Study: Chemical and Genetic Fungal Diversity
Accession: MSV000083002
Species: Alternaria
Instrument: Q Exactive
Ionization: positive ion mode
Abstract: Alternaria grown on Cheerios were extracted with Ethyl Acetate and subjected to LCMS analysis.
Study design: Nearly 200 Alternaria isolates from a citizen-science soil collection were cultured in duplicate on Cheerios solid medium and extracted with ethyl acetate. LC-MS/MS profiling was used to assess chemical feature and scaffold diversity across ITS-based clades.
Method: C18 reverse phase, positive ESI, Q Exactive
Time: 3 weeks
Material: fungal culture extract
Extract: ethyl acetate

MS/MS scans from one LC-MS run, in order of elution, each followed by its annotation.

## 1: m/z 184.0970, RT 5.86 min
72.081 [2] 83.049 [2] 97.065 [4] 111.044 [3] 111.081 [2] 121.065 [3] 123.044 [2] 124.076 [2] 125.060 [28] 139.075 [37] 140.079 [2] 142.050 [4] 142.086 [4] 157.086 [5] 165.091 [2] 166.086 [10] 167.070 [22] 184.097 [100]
Likely formula C9H13NO3 ([M+H]+, ion C9H14NO3+). Confidence 0.92.
Possible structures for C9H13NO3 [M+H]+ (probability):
3-Aipta, CC(=O)C1=C(O)C(C(C)C)NC1=O (0.15)
something else (0.85)
Peak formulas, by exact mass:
72.081: C4H10N+
83.049: C5H7O+
97.065: C6H9O+ loss of C3H5NO2
111.044: C6H7O2+ loss of C3H7NO
111.081: C7H11O+ loss of C2H3NO2
121.065: C8H9O+ loss of CH5NO2
123.044: C7H7O2+ loss of C2H7NO
124.076: C7H10NO+ loss of C2H4O2
125.060: C7H9O2+ loss of C2H5NO
139.075: C8H11O2+ loss of CH3NO
142.050: C6H8NO3+ loss of C3H6
142.086: C7H12NO2+ loss of C2H2O
157.086: C8H13O3+ loss of HCN
166.086: C9H12NO2+ loss of H2O
167.070: C9H11O3+ loss of NH3
184.097: C9H14NO3+ precursor

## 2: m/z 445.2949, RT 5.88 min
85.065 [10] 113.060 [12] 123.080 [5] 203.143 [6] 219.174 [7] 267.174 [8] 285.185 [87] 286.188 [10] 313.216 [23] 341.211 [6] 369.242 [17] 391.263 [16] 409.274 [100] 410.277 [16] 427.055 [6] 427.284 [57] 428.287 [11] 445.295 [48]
Composition C27H41O5+; not identified further. Class: Steroids and steroid derivatives. Confidence 1.00.
Peak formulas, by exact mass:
85.065: C5H9O+
113.060: C6H9O2+
123.080: C8H11O+
203.143: C14H19O+
219.174: C15H23O+
267.174: C19H23O+
285.185: C19H25O2+
313.216: C21H29O2+
341.211: C22H29O3+
369.242: C24H33O3+ loss of C3H8O2
391.263: C27H35O2+ loss of 3 H2O
409.274: C27H37O3+ loss of 2 H2O
427.284: C27H39O4+ loss of H2O
445.295: C27H41O5+ precursor

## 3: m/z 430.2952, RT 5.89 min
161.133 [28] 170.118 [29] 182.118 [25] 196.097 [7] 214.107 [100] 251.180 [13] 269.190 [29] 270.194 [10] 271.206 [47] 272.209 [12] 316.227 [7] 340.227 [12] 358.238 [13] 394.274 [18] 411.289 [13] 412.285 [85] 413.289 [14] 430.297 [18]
[M+H]+ of C26H39NO4; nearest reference C1(C)CC(C)CC2C=CC(C3(C)OC3C)C(C(=O)c3c(O)c(C(C)CC)n(C)c3O)C12, or a close isomer.
Peak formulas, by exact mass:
161.133: C12H17+
170.118: C9H16NO2+
182.118: C10H16NO2+
196.097: C10H14NO3+
214.107: C10H16NO4+
316.227: C20H30NO2+
340.227: C22H30NO2+ loss of C4H10O2
358.238: C22H32NO3+ loss of C4H8O
394.274: C26H36NO2+ loss of 2 H2O
412.285: C26H38NO3+ loss of H2O
430.297: C26H40NO4+ precursor

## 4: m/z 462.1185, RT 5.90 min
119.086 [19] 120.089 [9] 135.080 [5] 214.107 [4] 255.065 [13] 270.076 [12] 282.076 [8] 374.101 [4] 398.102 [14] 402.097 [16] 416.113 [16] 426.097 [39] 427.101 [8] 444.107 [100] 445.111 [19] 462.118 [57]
Likely formula C25H19NO8 ([M+H]+, ion C25H20NO8+). Confidence 0.98.
Peak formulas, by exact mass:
119.086: C9H11+
135.080: C9H11O+
255.065: C15H11O4+
270.076: C15H12NO4+
282.076: C16H12NO4+
374.101: C22H16NO5+ loss of C3H4O3
398.102: C24H16NO5+ loss of CH2O2 + H2O
402.097: C23H16NO6+ loss of C2H4O2
416.113: C24H18NO6+ loss of CH2O2
426.097: C25H16NO6+ loss of 2 H2O
444.107: C25H18NO7+ loss of H2O
462.118: C25H20NO8+ precursor

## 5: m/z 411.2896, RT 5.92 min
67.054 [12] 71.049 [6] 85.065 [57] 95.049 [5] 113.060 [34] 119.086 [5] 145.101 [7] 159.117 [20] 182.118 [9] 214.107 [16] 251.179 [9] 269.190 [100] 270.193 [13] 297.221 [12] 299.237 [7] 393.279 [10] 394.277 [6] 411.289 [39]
Composition C27H39O3+; not identified further. Confidence 1.00.
Peak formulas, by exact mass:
67.054: C5H7+
71.049: C4H7O+
85.065: C5H9O+
95.049: C6H7O+
113.060: C6H9O2+
119.086: C9H11+
145.101: C11H13+
159.117: C12H15+
251.179: C19H23+
269.190: C19H25O+
297.221: C21H29O+
299.237: C21H31O+
393.279: C27H37O2+ loss of H2O
411.289: C27H39O3+ precursor

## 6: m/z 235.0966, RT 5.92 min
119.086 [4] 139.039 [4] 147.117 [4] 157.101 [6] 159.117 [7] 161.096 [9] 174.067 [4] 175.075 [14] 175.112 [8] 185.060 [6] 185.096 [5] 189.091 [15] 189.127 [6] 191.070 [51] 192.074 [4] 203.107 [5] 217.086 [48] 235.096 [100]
Composition C13H15O4+; not identified further. Confidence 1.00.
Peak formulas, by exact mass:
119.086: C9H11+
139.039: C7H7O3+ loss of C6H8O
147.117: C11H15+ loss of C2O4
157.101: C12H13+ loss of CH2O4
161.096: C11H13O+ loss of C2H2O3
175.075: C11H11O2+ loss of C2H4O2
185.060: C12H9O2+ loss of CH6O2
189.091: C12H13O2+ loss of CH2O2
191.070: C11H11O3+ loss of C2H4O
217.086: C13H13O3+ loss of H2O
235.096: C13H15O4+ precursor

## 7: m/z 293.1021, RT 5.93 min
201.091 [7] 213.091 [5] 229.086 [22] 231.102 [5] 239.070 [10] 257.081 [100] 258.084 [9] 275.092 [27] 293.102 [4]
Altenuene, C15H16O6, [M+H]+, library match (level 2). SMILES COc1cc(O)c2c(c1)C1=CC(O)C(O)CC1(C)OC2=O.
Peak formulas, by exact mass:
201.091: C13H13O2+ loss of C2H4O4
213.091: C14H13O2+ loss of CH4O4
229.086: C14H13O3+ loss of CH2O2 + H2O
231.102: C14H15O3+ loss of CH2O3
239.070: C15H11O3+ loss of 3 H2O
257.081: C15H13O4+ loss of 2 H2O
275.092: C15H15O5+ loss of H2O
293.102: C15H17O6+ precursor

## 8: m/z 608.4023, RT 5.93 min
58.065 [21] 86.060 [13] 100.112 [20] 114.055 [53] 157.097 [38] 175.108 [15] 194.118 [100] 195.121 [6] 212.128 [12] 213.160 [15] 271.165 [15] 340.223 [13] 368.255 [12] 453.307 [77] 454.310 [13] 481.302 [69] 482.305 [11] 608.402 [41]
Likely formula C31H53N5O7 ([M+H]+, ion C31H54N5O7+). Confidence 1.00.
Possible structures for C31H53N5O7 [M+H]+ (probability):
CCC(C)C1NC(=O)C2CCCN2C(=O)C(C(C)CC)OC(=O)CCNC(=O)C(C)N(C)C(=O)C(C(C)CC)N(C)C1=O (0.07)
CCC(C)C1N=C(O)C2CCCN2C(=O)C(CC(C)C)OC(=O)CCN=C(O)C(C)N(C)C(=O)C(C(C)CC)N(C)C1=O (0.06)
something else (0.87)
Peak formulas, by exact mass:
58.065: C3H8N+
86.060: C4H8NO+
100.112: C6H14N+
114.055: C5H8NO2+
157.097: C7H13N2O2+
175.108: C7H15N2O3+
194.118: C11H16NO2+
212.128: C11H18NO3+
213.160: C11H21N2O2+
271.165: C13H23N2O4+
340.223: C17H30N3O4+
368.255: C19H34N3O4+
453.307: C23H41N4O5+
481.302: C24H41N4O6+
608.402: C31H54N5O7+ precursor

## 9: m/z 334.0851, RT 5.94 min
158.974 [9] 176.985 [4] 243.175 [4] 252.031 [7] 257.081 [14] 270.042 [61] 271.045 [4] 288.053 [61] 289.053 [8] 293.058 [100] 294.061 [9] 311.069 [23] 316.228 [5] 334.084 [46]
Not annotated.

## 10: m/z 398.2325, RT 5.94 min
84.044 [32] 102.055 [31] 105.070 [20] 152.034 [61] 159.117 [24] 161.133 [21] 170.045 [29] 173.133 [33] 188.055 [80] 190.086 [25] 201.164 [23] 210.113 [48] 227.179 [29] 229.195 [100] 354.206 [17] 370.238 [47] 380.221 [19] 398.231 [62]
Likely formula C24H31NO4 ([M+H]+, ion C24H32NO4+). Confidence 0.90.
Possible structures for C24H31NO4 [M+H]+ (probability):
Altercrasin E, CC=CC1C=C2C=CC3CC(C)CCC3C2(C)C(=O)C12C(=O)NC(C(C)O)C2=O (0.15)
CC=CC=CC1C=CC2CC(C)C=CC2C1(C)C(O)=C1C(=O)NC(C(C)O)C1=O (in silico) (0.10)
something else (0.75)
Peak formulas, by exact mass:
84.044: C4H6NO+
102.055: C4H8NO2+
105.070: C8H9+
152.034: C7H6NO3+
159.117: C12H15+
161.133: C12H17+
170.045: C7H8NO4+
173.133: C13H17+
190.086: C11H12NO2+
201.164: C15H21+
210.113: C11H16NO3+
227.179: C17H23+
229.195: C17H25+
354.206: C22H28NO3+ loss of C2H4O
370.238: C23H32NO3+ loss of CO
380.221: C24H30NO3+ loss of H2O
398.231: C24H32NO4+ precursor

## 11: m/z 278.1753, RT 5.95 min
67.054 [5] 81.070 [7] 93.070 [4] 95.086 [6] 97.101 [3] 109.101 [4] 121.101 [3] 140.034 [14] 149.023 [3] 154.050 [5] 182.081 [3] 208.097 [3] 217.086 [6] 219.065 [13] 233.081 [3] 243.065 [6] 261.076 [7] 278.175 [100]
Likely formula C16H23NO3 ([M+H]+, ion C16H24NO3+). Confidence 0.94.
Possible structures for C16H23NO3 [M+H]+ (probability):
Cordypyridone B, C=CC1(C)CC(C)CC(C)C1c1c(O)ccn(O)c1=O (0.11)
CC1CC(C)C2c3c(ccn(O)c3=O)OC(C)C2(C)C1 (0.07)
C=CCC1CC(C)CC(C)C1c1c(O)ccn(O)c1=O (0.03)
something else (0.79)
Peak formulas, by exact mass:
67.054: C5H7+
81.070: C6H9+
93.070: C7H9+
95.086: C7H11+
97.101: C7H13+
109.101: C8H13+
121.101: C9H13+
140.034: C6H6NO3+
149.023: C8H5O3+
154.050: C7H8NO3+
182.081: C9H12NO3+ loss of C7H12
208.097: C11H14NO3+ loss of C5H10
278.175: C16H24NO3+ precursor

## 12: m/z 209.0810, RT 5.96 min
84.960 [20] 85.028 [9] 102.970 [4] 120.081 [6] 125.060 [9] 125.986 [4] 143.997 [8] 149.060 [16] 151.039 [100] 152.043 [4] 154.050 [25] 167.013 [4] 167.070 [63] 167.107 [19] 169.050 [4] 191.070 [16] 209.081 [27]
Composition C11H13O4+; not identified further. Possibly formed in the source. Confidence 0.99.
Peak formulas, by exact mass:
85.028: C4H5O2+
125.060: C7H9O2+ loss of C4H4O2
149.060: C9H9O2+ loss of C2H4O2
151.039: C8H7O3+ loss of C3H6O
167.070: C9H11O3+ loss of C2H2O
169.050: C8H9O4+ loss of C3H4
191.070: C11H11O3+ loss of H2O
209.081: C11H13O4+ precursor

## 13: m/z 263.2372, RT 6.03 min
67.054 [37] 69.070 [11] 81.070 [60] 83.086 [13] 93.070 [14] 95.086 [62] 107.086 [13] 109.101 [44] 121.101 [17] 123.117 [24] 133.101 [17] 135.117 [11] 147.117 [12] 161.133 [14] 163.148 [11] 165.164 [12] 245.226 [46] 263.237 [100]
Composition C18H31O+; not identified further. Class: Fatty Acyls. Confidence 1.00.
Peak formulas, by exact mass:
67.054: C5H7+
69.070: C5H9+
81.070: C6H9+
83.086: C6H11+
93.070: C7H9+
95.086: C7H11+
107.086: C8H11+
109.101: C8H13+
121.101: C9H13+
123.117: C9H15+
133.101: C10H13+
135.117: C10H15+
147.117: C11H15+
161.133: C12H17+
163.148: C12H19+
165.164: C12H21+ loss of C6H10O
245.226: C18H29+ loss of H2O
263.237: C18H31O+ precursor

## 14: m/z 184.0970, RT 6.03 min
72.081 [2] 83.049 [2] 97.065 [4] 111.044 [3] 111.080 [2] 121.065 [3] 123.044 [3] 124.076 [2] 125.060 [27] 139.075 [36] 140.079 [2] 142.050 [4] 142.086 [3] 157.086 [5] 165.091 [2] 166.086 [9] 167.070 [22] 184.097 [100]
Likely formula C9H13NO3 ([M+H]+, ion C9H14NO3+). Confidence 0.92.
Possible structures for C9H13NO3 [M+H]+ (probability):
3-Aipta, CC(=O)C1=C(O)C(C(C)C)NC1=O (0.15)
something else (0.85)
Peak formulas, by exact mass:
72.081: C4H10N+
83.049: C5H7O+
97.065: C6H9O+ loss of C3H5NO2
111.044: C6H7O2+ loss of C3H7NO
111.080: C7H11O+ loss of C2H3NO2
121.065: C8H9O+ loss of CH5NO2
123.044: C7H7O2+ loss of C2H7NO
124.076: C7H10NO+ loss of C2H4O2
125.060: C7H9O2+ loss of C2H5NO
139.075: C8H11O2+ loss of CH3NO
142.050: C6H8NO3+ loss of C3H6
142.086: C7H12NO2+ loss of C2H2O
157.086: C8H13O3+ loss of HCN
166.086: C9H12NO2+ loss of H2O
167.070: C9H11O3+ loss of NH3
184.097: C9H14NO3+ precursor

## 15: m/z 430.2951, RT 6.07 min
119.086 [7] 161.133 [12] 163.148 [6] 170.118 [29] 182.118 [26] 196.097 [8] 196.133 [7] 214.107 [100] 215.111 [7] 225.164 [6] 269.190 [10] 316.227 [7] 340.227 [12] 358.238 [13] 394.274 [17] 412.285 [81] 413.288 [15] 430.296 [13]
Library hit: CCC(C)c1c(O)c(C(=O)C2C3C(C)CC(C)CC3C=CC2C2(C)OC2C)c(O)n1C; C26H39NO4; [M+H]+.
Peak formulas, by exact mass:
119.086: C9H11+
161.133: C12H17+
163.148: C12H19+
170.118: C9H16NO2+ from *c1c(O)c(C(C)CC)n(C)c1O
182.118: C10H16NO2+
196.097: C10H14NO3+ from *C(=O)c1c(O)c(C(C)CC)n(C)c1O
196.133: C11H18NO2+
214.107: C10H16NO4+
225.164: C17H21+
316.227: C20H30NO2+
340.227: C22H30NO2+ loss of C4H10O2
358.238: C22H32NO3+ from *C1C=CC2CC(C)CC(C)C2C1C(=O)c1c(O)c(C(C)CC)n(C)c1O
394.274: C26H36NO2+ loss of 2 H2O
412.285: C26H38NO3+ loss of H2O
430.296: C26H40NO4+ precursor

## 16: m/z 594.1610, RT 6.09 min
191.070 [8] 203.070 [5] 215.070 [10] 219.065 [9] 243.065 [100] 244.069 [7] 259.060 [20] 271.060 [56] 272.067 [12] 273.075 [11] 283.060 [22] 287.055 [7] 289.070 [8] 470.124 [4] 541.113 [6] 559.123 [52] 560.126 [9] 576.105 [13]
Composition C30H28NO12+; not identified further. Confidence 0.91.
Peak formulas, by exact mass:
191.070: C11H11O3+
203.070: C12H11O3+
215.070: C13H11O3+
219.065: C12H11O4+
243.065: C14H11O4+
259.060: C14H11O5+
271.060: C15H11O5+
273.075: C15H13O5+
283.060: C16H11O5+
287.055: C15H11O6+
289.070: C15H13O6+
470.124: C27H20NO7+
541.113: C30H21O10+ loss of 2 H2O + NH3
559.123: C30H23O11+ loss of H2O + NH3

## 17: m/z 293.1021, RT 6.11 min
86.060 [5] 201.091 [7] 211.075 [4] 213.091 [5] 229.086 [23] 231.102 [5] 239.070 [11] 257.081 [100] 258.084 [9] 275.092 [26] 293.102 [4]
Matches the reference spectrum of Altenuene. Formula C15H16O6, ion [M+H]+, structure COc1cc(O)c2c(c1)C1=CC(O)C(O)CC1(C)OC2=O.
Peak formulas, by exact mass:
201.091: C13H13O2+ loss of C2H4O4
211.075: C14H11O2+ loss of CH6O4
213.091: C14H13O2+ loss of CH4O4
229.086: C14H13O3+ loss of CH2O2 + H2O
231.102: C14H15O3+ loss of CH2O3
239.070: C15H11O3+ loss of 3 H2O
257.081: C15H13O4+ loss of 2 H2O
275.092: C15H15O5+ loss of H2O
293.102: C15H17O6+ precursor

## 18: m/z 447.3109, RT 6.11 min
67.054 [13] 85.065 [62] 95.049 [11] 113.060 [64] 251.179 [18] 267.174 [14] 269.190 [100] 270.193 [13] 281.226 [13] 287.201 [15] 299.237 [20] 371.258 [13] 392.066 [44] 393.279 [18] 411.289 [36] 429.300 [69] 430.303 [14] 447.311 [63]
Composition C27H43O5+; not identified further. Confidence 1.00.
Peak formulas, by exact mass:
67.054: C5H7+
85.065: C5H9O+
95.049: C6H7O+
113.060: C6H9O2+
269.190: C19H25O+
281.226: C21H29+
287.201: C19H27O2+
299.237: C21H31O+
371.258: C24H35O3+ loss of C3H8O2
393.279: C27H37O2+ loss of 3 H2O
411.289: C27H39O3+ loss of 2 H2O
429.300: C27H41O4+ loss of H2O
447.311: C27H43O5+ precursor

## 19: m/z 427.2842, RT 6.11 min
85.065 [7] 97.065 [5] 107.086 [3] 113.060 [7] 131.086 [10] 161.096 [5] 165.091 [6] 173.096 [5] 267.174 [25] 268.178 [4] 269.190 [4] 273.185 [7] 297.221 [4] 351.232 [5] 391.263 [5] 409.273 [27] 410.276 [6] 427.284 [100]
Composition C27H39O4+; not identified further. Class: Steroids and steroid derivatives. Confidence 0.99.
Peak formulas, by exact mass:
85.065: C5H9O+
97.065: C6H9O+
107.086: C8H11+
113.060: C6H9O2+
131.086: C10H11+
161.096: C11H13O+
165.091: C10H13O2+
173.096: C12H13O+
267.174: C19H23O+
269.190: C19H25O+
273.185: C18H25O2+
297.221: C21H29O+
351.232: C24H31O2+ loss of C3H8O2
391.263: C27H35O2+ loss of 2 H2O
409.273: C27H37O3+ loss of H2O
427.284: C27H39O4+ precursor

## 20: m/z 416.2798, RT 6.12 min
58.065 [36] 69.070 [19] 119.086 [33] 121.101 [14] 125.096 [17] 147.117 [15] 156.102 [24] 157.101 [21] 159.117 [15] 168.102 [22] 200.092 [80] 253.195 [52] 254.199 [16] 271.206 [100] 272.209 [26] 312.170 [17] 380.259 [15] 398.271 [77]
Likely formula C25H37NO4 ([M+H]+, ion C25H38NO4+). Confidence 0.97.
Possible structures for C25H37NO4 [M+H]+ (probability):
CC1CC(C)C2C(C=CC(C3(C)OC3C)C2C(=O)C2=C(O)C(C(C)C)N(C)C2=O)C1 (0.20)
something else (0.80)
Peak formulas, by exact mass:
58.065: C3H8N+
69.070: C5H9+
119.086: C9H11+
121.101: C9H13+
125.096: C8H13O+
147.117: C11H15+
156.102: C8H14NO2+
157.101: C12H13+
159.117: C12H15+
168.102: C9H14NO2+
200.092: C9H14NO4+
253.195: C19H25+
271.206: C19H27O+
380.259: C25H34NO2+ loss of 2 H2O
398.271: C25H36NO3+ loss of H2O
